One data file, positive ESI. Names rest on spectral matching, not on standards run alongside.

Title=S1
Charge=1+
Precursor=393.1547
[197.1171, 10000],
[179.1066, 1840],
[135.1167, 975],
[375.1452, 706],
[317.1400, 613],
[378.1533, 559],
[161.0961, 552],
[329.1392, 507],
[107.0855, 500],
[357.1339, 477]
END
C20H25O8+; most likely C20H24O8 as [M+H]+. No structure assigned. Confidence 0.77. Observed at 5.0 min.
Peaks:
- 357.1339: C20H21O6+
- 329.1392: C19H21O5+
- 197.1171: C11H17O3+
- 179.1066: C11H15O2+
- 161.0961: C11H13O+
- 135.1167: C10H15+
- 107.0855: C8H11+

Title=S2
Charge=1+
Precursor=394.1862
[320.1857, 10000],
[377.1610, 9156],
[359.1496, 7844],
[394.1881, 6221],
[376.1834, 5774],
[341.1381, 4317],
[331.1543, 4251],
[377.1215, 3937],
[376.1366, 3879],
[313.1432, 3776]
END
Ion formula C20H28NO7+; adduct and structure open. Confidence 1.00. Observed at 4.7 min.
Peaks:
- 394.1881: C20H28NO7+ precursor
- 359.1496: C20H23O6+
- 341.1381: C20H21O5+
- 331.1543: C19H23O5+
- 320.1857: C18H26NO4+
- 313.1432: C19H21O4+

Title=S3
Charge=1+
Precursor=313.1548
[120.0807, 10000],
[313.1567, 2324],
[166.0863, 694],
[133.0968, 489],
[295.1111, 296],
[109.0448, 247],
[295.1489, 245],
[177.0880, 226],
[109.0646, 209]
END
[M+H]+ of C18H20N2O3. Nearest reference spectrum Phe-Phe, NC(Cc1ccccc1)C(=O)NC(Cc1ccccc1)C(=O)O; the fit is partial, so an isomer is as likely. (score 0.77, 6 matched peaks). Observed at 4.8 min.
Peaks:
- 313.1567: C18H21N2O3+ precursor
- 166.0863: C9H12NO2+
- 120.0807: C8H10N+

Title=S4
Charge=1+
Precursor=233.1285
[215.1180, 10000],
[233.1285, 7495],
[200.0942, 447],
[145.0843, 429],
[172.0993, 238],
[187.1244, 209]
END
C13H17N2O2+; most likely C13H16N2O2 as [M+H]+. No structure assigned. Confidence 0.77. Observed at 4.1 min.
Peaks:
- 233.1285: C13H17N2O2+ precursor
- 215.1180: C13H15N2O+

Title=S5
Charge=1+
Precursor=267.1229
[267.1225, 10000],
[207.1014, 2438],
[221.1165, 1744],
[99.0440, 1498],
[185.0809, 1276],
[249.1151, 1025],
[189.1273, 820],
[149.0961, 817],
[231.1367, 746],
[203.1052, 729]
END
Ion formula C14H19O5+; adduct and structure open. Confidence 0.97. Observed at 4.7 min.
Peaks:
- 267.1225: C14H19O5+ precursor
- 221.1165: C13H17O3+
- 207.1014: C12H15O3+
- 189.1273: C13H17O+
- 185.0809: C9H13O4+
- 149.0961: C10H13O+
- 99.0440: C5H7O2+

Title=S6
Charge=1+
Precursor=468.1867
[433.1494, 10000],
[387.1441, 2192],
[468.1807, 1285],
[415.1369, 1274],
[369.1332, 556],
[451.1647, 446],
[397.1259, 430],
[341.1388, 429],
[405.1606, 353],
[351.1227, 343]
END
C22H30NO10+; most likely C22H26O10 as [M+NH4]+. No structure assigned. Confidence 0.97. Observed at 4.3 min.
Peaks:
- 468.1807: C22H30NO10+ precursor
- 433.1494: C22H25O9+
- 387.1441: C21H23O7+
- 369.1332: C21H21O6+
- 341.1388: C20H21O5+

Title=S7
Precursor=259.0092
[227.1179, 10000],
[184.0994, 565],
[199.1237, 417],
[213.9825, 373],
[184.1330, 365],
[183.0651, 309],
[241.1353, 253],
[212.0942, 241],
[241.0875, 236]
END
No annotation. Observed at 4.7 min.

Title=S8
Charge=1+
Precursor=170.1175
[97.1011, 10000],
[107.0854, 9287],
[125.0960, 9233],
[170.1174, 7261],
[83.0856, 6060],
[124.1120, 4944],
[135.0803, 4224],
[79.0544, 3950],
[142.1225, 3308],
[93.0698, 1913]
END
Ion formula C9H16NO2+; adduct and structure open. Confidence 1.00. Observed at 4.1 min.
Peaks:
- 170.1174: C9H16NO2+ precursor
- 142.1225: C8H16NO+
- 135.0803: C9H11O+
- 125.0960: C8H13O+
- 124.1120: C8H14N+
- 107.0854: C8H11+
- 97.1011: C7H13+
- 93.0698: C7H9+
- 83.0856: C6H11+
- 79.0544: C6H7+

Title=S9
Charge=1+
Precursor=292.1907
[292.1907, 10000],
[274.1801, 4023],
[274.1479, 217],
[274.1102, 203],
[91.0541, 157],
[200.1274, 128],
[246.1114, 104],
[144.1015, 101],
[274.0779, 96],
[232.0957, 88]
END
C17H26NO3+; most likely C17H25NO3 as [M+H]+. No structure assigned. Confidence 0.87. Observed at 4.2 min.
Peaks:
- 292.1907: C17H26NO3+ precursor
- 274.1801: C17H24NO2+

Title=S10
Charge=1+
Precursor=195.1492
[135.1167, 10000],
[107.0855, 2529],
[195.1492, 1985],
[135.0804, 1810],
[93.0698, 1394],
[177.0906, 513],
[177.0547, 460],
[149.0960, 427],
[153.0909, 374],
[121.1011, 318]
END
Ion formula C11H19N2O+; adduct and structure open. Confidence 1.00. Observed at 4.9 min.
Peaks:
- 195.1492: C11H19N2O+ precursor
- 149.0960: C10H13O+
- 135.1167: C10H15+
- 135.0804: C9H11O+
- 107.0855: C8H11+
- 93.0698: C7H9+

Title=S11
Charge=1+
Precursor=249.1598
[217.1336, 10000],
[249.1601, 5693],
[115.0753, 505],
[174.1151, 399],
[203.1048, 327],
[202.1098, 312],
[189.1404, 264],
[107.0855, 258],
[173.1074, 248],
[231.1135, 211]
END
C14H21N2O2+; most likely C14H20N2O2 as [M+H]+. No structure assigned. Confidence 0.82. Observed at 4.5 min.
Peaks:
- 249.1601: C14H21N2O2+ precursor
- 217.1336: C13H17N2O+
- 115.0753: C6H11O2+

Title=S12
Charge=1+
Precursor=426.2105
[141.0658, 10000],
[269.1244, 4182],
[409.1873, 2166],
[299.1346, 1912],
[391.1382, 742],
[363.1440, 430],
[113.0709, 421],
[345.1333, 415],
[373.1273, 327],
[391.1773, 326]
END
No annotation. Observed at 4.9 min.

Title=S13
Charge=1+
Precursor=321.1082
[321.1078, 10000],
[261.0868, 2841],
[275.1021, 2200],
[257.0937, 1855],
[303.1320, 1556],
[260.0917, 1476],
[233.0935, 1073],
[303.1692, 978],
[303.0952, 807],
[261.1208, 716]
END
Ion formula C15H17N2O6+; adduct and structure open. Confidence 0.98. Observed at 4.2 min.
Peaks:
- 321.1078: C15H17N2O6+ precursor
- 275.1021: C14H15N2O4+
- 261.0868: C13H13N2O4+
- 260.0917: C14H14NO4+

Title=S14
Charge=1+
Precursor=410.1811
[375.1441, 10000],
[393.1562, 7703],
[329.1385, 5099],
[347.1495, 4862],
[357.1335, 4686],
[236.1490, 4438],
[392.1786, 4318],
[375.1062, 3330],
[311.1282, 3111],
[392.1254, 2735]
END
Ion formula C20H28NO8+; adduct and structure open. Confidence 1.00. Observed at 4.4 min.
Peaks:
- 375.1441: C20H23O7+
- 357.1335: C20H21O6+
- 347.1495: C19H23O6+
- 329.1385: C19H21O5+
- 311.1282: C19H19O4+
- 236.1490: C10H22NO5+

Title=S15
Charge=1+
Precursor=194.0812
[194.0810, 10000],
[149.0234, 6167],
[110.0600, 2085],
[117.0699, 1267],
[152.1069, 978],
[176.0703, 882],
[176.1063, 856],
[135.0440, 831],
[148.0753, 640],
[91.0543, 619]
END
C10H12NO3+; most likely C10H11NO3 as [M+H]+. No structure assigned. Confidence 0.85. Observed at 4.2 min.
Peaks:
- 194.0810: C10H12NO3+ precursor
- 176.0703: C10H10NO2+
- 149.0234: C8H5O3+
- 148.0753: C9H10NO+
- 135.0440: C8H7O2+
- 117.0699: C9H9+
- 110.0600: C6H8NO+
- 91.0543: C7H7+

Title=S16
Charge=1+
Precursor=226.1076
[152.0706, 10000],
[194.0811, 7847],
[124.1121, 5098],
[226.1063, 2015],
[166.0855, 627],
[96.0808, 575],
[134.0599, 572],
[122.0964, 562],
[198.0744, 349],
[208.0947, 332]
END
C11H16NO4+; most likely C11H15NO4 as [M+H]+. No structure assigned. Confidence 0.94. Observed at 4.5 min.
Peaks:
- 226.1063: C11H16NO4+ precursor
- 194.0811: C10H12NO3+
- 166.0855: C9H12NO2+
- 152.0706: C8H10NO2+
- 134.0599: C8H8NO+
- 124.1121: C8H14N+
- 122.0964: C8H12N+
- 96.0808: C6H10N+

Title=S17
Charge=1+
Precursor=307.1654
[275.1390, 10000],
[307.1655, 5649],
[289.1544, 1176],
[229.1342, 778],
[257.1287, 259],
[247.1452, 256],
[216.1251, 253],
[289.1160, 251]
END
C16H23N2O4+; most likely C16H22N2O4 as [M+H]+. No structure assigned. Confidence 0.76. Observed at 4.3 min.
Peaks:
- 307.1655: C16H23N2O4+ precursor
- 289.1544: C16H21N2O3+
- 275.1390: C15H19N2O3+
- 229.1342: C14H17N2O+

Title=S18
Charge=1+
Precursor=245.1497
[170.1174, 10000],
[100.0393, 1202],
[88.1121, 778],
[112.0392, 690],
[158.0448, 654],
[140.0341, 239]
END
C11H21N2O4+; most likely C11H20N2O4 as [M+H]+. No structure assigned. Confidence 1.00. Observed at 4.2 min.
Peaks:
- 170.1174: C9H16NO2+
- 158.0448: C6H8NO4+
- 112.0392: C5H6NO2+
- 100.0393: C4H6NO2+
- 88.1121: C5H14N+
Chance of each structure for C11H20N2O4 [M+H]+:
- 2-[[4-(3-methylbutylamino)-4-oxobutanoyl]amino]acetic acid, CC(C)CCNC(=O)CCC(=O)NCC(=O)O (43%)
- 2-[[4-oxo-4-(pentylamino)butanoyl]amino]acetic acid, CCCCCNC(=O)CCC(=O)NCC(=O)O (32%)
- none of these (25%)

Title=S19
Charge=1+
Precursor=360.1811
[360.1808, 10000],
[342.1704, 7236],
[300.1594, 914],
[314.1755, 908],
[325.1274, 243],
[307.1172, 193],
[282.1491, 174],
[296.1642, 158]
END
Ion formula C20H26NO5+; adduct and structure open. Confidence 1.00. Observed at 4.1 min.
Peaks:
- 360.1808: C20H26NO5+ precursor
- 342.1704: C20H24NO4+
- 314.1755: C19H24NO3+
- 300.1594: C18H22NO3+

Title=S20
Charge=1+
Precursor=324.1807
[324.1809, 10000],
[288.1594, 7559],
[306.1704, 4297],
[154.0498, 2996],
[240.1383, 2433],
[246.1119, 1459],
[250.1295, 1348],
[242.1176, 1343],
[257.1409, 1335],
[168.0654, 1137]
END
C17H26NO5+; most likely C17H25NO5 as [M+H]+. No structure assigned. Confidence 0.97. Observed at 4.4 min.
Peaks:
- 324.1809: C17H26NO5+ precursor
- 306.1704: C17H24NO4+
- 288.1594: C17H22NO3+
- 257.1409: C16H19NO2+•
- 246.1119: C14H16NO3+
- 242.1176: C15H16NO2+
- 240.1383: C16H18NO+
- 168.0654: C8H10NO3+
- 154.0498: C7H8NO3+

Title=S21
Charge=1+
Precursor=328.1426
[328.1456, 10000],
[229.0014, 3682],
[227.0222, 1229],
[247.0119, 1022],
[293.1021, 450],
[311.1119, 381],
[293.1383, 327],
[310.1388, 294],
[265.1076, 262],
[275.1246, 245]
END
Unknown. Observed at 4.2 min.

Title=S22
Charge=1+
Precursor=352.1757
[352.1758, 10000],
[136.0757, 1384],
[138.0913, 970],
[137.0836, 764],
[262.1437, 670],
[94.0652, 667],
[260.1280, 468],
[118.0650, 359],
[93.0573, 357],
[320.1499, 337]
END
Ion formula C18H26NO6+; adduct and structure open. Confidence 1.00. Observed at 4.7 min.
Peaks:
- 352.1758: C18H26NO6+ precursor
- 320.1499: C17H22NO5+
- 262.1437: C15H20NO3+
- 260.1280: C15H18NO3+
- 138.0913: C8H12NO+
- 137.0836: C8H11NO+•
- 136.0757: C8H10NO+
- 118.0650: C8H8N+
- 94.0652: C6H8N+
- 93.0573: C6H7N+•

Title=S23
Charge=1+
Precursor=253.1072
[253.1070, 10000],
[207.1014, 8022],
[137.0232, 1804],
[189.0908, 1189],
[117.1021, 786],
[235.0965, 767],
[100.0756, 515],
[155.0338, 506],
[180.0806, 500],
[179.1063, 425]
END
C13H17O5+; most likely C13H16O5 as [M+H]+. No structure assigned. Confidence 0.81. Observed at 4.8 min.
Peaks:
- 253.1070: C13H17O5+ precursor
- 235.0965: C13H15O4+
- 207.1014: C12H15O3+
- 189.0908: C12H13O2+
- 179.1063: C11H15O2+
- 155.0338: C7H7O4+
- 137.0232: C7H5O3+

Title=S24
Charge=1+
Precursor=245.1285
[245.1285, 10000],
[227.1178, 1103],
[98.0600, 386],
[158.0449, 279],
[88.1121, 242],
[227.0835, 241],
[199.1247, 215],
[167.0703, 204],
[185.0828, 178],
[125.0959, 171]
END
Ion formula C14H17N2O2+; adduct and structure open. Confidence 0.97. Observed at 4.1 min.
Peaks:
- 245.1285: C14H17N2O2+ precursor
- 227.1178: C14H15N2O+
- 185.0828: C12H11NO+•
- 125.0959: C8H13O+
- 98.0600: C5H8NO+

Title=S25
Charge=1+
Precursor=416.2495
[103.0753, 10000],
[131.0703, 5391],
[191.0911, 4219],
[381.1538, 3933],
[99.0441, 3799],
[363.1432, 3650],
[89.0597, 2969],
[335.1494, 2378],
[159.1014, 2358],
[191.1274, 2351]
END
C17H38NO10+; most likely C17H34O10 as [M+NH4]+. No structure assigned. Confidence 0.90. Observed at 4.7 min.
Peaks:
- 191.1274: C9H19O4+
- 191.0911: C8H15O5+
- 159.1014: C8H15O3+
- 131.0703: C6H11O3+
- 103.0753: C5H11O2+
- 99.0441: C5H7O2+
- 89.0597: C4H9O2+

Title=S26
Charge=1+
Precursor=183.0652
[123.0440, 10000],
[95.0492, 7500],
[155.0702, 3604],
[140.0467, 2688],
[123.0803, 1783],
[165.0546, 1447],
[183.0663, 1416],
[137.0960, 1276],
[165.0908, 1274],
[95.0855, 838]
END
C9H11O4+; most likely C9H10O4 as [M+H]+. No structure assigned. Confidence 0.95. Observed at 4.6 min.
Peaks:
- 183.0663: C9H11O4+ precursor
- 165.0546: C9H9O3+
- 155.0702: C8H11O3+
- 140.0467: C7H8O3+•
- 123.0440: C7H7O2+
- 95.0855: C7H11+
- 95.0492: C6H7O+
Chance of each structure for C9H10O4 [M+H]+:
- Syringaldehyde, COc1cc(C=O)cc(OC)c1O (28%)
- 5-hydroxy-2,4-dimethoxybenzaldehyde, COc1cc(OC)c(C=O)cc1O (3%)
- 4-hydroxy-2,5-dimethoxybenzaldehyde, COc1cc(C=O)c(OC)cc1O (3%)
- none of these (66%)

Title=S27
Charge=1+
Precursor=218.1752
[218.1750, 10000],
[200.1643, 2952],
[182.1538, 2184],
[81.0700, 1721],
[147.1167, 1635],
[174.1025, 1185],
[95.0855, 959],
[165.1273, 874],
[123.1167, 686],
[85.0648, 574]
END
Ion formula C11H24NO3+; adduct and structure open. Confidence 1.00. Observed at 4.1 min.
Peaks:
- 218.1750: C11H24NO3+ precursor
- 200.1643: C11H22NO2+
- 182.1538: C11H20NO+
- 165.1273: C11H17O+
- 147.1167: C11H15+
- 123.1167: C9H15+
- 95.0855: C7H11+
- 85.0648: C5H9O+
- 81.0700: C6H9+

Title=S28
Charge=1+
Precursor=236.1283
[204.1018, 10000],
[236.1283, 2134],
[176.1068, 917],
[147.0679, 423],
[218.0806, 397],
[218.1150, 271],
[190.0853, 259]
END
C13H18NO3+; most likely C13H17NO3 as [M+H]+. No structure assigned. Confidence 0.88. Observed at 4.2 min.
Peaks:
- 236.1283: C13H18NO3+ precursor
- 204.1018: C12H14NO2+
- 176.1068: C11H14NO+

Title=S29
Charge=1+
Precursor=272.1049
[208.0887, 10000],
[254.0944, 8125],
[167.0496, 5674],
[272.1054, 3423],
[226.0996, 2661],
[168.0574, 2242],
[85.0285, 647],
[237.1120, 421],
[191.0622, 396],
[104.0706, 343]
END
C13H19ClNO3+; most likely C13H18ClNO3 as [M+H]+. No structure assigned. Confidence 1.00. Observed at 4.8 min.
Peaks:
- 272.1054: C13H19ClNO3+ precursor
- 254.0944: C13H17ClNO2+
- 226.0996: C12H17ClNO+
- 208.0887: C12H15ClN+
- 168.0574: C9H11ClN+
- 167.0496: C9H10ClN+•
- 85.0285: C4H5O2+
Chance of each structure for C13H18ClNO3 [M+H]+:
- CCC(NC(C)C(O)c1ccc(Cl)cc1)C(=O)O (47%)
- CCC(NCC(O)c1ccc(Cl)c(C)c1)C(=O)O (3%)
- none of these (50%)

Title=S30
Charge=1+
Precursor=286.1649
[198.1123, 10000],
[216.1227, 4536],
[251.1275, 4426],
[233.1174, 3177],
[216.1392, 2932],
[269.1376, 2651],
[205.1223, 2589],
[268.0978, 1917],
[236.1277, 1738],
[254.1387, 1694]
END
Ion formula C14H24NO5+; adduct and structure open. Confidence 0.95. Observed at 4.9 min.
Peaks:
- 269.1376: C14H21O5+
- 254.1387: C13H20NO4+
- 251.1275: C14H19O4+
- 236.1277: C13H18NO3+
- 233.1174: C14H17O3+
- 216.1227: C10H18NO4+
- 205.1223: C13H17O2+
- 198.1123: C10H16NO3+

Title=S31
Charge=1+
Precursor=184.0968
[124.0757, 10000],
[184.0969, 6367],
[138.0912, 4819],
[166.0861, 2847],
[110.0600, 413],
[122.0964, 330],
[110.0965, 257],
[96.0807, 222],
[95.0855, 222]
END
C9H14NO3+; most likely C9H13NO3 as [M+H]+. No structure assigned. Confidence 0.91. Observed at 4.1 min.
Peaks:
- 184.0969: C9H14NO3+ precursor
- 166.0861: C9H12NO2+
- 138.0912: C8H12NO+
- 124.0757: C7H10NO+
- 110.0600: C6H8NO+
Chance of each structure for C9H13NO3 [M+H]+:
- CC1(C)OC(=O)C2C(=O)NCCC21 (7%)
- O=C(O)CC12CCCN1C(=O)CC2 (in silico) (4%)
- none of these (89%)

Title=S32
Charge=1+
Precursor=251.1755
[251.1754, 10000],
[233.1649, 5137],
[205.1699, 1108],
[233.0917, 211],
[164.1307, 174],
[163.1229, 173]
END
C14H23N2O2+; most likely C14H22N2O2 as [M+H]+. No structure assigned. Confidence 0.96. Observed at 4.2 min.
Peaks:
- 251.1754: C14H23N2O2+ precursor
- 233.1649: C14H21N2O+
- 205.1699: C13H21N2+

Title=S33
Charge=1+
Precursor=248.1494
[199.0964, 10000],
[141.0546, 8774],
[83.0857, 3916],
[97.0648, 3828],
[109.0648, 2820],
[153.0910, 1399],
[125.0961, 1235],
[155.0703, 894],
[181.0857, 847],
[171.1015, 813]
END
C11H22NO5+; most likely C11H18O5 as [M+NH4]+. No structure assigned. Confidence 0.99. Observed at 4.8 min.
Peaks:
- 199.0964: C10H15O4+
- 181.0857: C10H13O3+
- 171.1015: C9H15O3+
- 155.0703: C8H11O3+
- 153.0910: C9H13O2+
- 125.0961: C8H13O+
- 109.0648: C7H9O+
- 97.0648: C6H9O+
- 83.0857: C6H11+

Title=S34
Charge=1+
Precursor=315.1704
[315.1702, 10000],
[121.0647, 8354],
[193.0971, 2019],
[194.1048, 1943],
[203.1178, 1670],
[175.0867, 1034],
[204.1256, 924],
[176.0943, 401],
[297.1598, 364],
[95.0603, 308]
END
C18H23N2O3+; most likely C18H22N2O3 as [M+H]+. No structure assigned. Confidence 0.77. Observed at 4.7 min.
Peaks:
- 315.1702: C18H23N2O3+ precursor
- 297.1598: C18H21N2O2+
- 204.1256: C12H16N2O+•
- 203.1178: C12H15N2O+
- 194.1048: C10H14N2O2+•
- 193.0971: C10H13N2O2+
- 175.0867: C10H11N2O+
- 121.0647: C8H9O+

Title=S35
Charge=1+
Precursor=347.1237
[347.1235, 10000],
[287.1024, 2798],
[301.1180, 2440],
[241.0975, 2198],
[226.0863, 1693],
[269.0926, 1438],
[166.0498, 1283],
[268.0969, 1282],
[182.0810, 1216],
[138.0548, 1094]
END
C17H19N2O6+; most likely C17H18N2O6 as [M+H]+. No structure assigned. Confidence 0.81. Observed at 4.1 min.
Peaks:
- 347.1235: C17H19N2O6+ precursor
- 301.1180: C16H17N2O4+
- 287.1024: C15H15N2O4+
- 269.0926: C15H13N2O3+
- 268.0969: C16H14NO3+
- 241.0975: C14H13N2O2+
- 226.0863: C14H12NO2+
- 182.0810: C9H12NO3+
- 166.0498: C8H8NO3+
- 138.0548: C7H8NO2+

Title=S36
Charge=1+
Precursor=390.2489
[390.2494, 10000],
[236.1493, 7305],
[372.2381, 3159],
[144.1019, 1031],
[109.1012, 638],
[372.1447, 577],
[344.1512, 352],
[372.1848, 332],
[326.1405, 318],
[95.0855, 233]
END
Ion formula probably C19H36NO7+. Confidence 0.59. Observed at 4.8 min.
Peaks:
- 390.2494: C19H36NO7+ precursor
- 372.2381: C19H34NO6+
- 236.1493: C10H22NO5+
- 144.1019: C7H14NO2+
- 109.1012: C8H13+

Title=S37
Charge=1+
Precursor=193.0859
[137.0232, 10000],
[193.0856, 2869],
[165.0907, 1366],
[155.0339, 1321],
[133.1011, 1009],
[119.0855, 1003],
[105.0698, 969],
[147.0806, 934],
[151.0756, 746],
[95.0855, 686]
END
Ion formula C11H13O3+; adduct and structure open. Confidence 1.00. Observed at 4.6 min.
Peaks:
- 193.0856: C11H13O3+ precursor
- 165.0907: C10H13O2+
- 151.0756: C9H11O2+
- 147.0806: C10H11O+
- 137.0232: C7H5O3+
- 119.0855: C9H11+
- 105.0698: C8H9+
- 95.0855: C7H11+

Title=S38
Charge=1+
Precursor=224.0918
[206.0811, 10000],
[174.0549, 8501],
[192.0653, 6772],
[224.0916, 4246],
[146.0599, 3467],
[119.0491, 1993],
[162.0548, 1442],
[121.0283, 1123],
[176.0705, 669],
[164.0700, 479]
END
C11H14NO4+; most likely C11H13NO4 as [M+H]+. No structure assigned. Confidence 0.95. Observed at 4.8 min.
Peaks:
- 224.0916: C11H14NO4+ precursor
- 206.0811: C11H12NO3+
- 192.0653: C10H10NO3+
- 176.0705: C10H10NO2+
- 174.0549: C10H8NO2+
- 164.0700: C9H10NO2+
- 162.0548: C9H8NO2+
- 146.0599: C9H8NO+
- 121.0283: C7H5O2+
- 119.0491: C8H7O+
Chance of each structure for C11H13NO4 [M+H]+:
- COC(=O)C1=CNC2OCC3(O)C=CC1C23 (23%)
- COC(=O)C(CO)N=Cc1ccc(O)cc1 (9%)
- COC(=O)C(CO)N=Cc1ccccc1O (5%)
- none of these (63%)

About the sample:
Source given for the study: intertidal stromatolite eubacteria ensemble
MS platform: Q Exactive
Sample metadata: material: pool water (dissolved organic matter); method: C18 reverse phase, positive ESI, Q Exactive; setting: stromatolite barrage pool; site: S6
Project: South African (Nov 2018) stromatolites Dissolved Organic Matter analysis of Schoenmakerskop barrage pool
